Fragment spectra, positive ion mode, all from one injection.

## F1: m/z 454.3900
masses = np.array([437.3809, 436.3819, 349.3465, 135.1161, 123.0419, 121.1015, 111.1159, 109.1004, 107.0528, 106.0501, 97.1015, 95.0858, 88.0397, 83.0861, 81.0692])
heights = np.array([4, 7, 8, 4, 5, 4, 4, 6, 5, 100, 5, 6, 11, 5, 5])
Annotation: Composition C27H52NO4+; not identified further. Likely class: Carboxylic acids and derivatives. tR 9.5 min.

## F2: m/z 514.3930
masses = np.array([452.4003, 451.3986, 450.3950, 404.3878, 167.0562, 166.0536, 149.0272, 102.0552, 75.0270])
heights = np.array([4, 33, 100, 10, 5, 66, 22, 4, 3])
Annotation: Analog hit: FA 24:1 amide of methionine | [M+H]+ | delta +15.9949 | +O. (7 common, 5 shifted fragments) Likely C29H55NO4S, observed as [M+H]+. Treat the relationship as a lead only. tR 9.5 min.

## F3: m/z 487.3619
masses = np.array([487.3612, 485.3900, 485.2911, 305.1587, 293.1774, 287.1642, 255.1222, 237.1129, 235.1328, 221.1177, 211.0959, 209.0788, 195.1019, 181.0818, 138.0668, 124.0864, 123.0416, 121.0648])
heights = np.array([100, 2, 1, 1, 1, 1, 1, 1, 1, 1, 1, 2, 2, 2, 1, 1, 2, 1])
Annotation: Unassigned. tR 10.0 min.

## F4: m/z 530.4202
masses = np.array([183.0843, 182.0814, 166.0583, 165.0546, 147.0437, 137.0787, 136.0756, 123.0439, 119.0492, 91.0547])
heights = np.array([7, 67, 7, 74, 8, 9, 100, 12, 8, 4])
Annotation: Composition C33H56NO4+; not identified further. Likely class: Carboxylic acids and derivatives. tR 9.7 min.

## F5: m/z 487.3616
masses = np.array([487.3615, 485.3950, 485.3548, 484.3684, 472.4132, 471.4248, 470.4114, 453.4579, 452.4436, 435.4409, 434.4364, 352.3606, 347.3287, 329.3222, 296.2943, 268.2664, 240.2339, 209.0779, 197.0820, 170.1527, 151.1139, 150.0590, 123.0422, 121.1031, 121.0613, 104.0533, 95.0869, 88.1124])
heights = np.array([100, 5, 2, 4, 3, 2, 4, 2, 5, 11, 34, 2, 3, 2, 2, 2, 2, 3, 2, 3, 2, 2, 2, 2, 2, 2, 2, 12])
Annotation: Unassigned. tR 9.9 min.

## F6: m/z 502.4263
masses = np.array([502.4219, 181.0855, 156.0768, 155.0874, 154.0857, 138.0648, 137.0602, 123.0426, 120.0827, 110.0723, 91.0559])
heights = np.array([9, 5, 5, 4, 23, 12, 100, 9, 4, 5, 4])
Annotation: Composition C32H56NO3+; not identified further. Likely class: Phenols. tR 10.0 min.

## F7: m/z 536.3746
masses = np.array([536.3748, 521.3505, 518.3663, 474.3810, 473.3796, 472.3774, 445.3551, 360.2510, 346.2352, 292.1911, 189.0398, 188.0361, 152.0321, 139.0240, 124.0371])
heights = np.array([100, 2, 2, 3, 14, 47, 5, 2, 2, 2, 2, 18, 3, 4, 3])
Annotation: Likely formula C29H55NO4S ([M+Na]+, ion C29H55NNaO4S+). Likely class: Carboxylic acids and derivatives. This ion alone may not settle the call. tR 9.5 min.

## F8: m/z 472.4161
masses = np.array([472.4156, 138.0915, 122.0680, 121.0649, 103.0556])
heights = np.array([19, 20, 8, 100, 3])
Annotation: Composition C31H54NO2+; not identified further. Likely class: Phenols. tR 10.0 min.

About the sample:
MS platform: maXis
This injection: method: LC-MS/MS positive mode, maXis Q-ToF; material: synthetic N-acyl amide mixture from C24:1 fatty acid; run type: standard
Data set: Synthetic mixtures of acyl amides
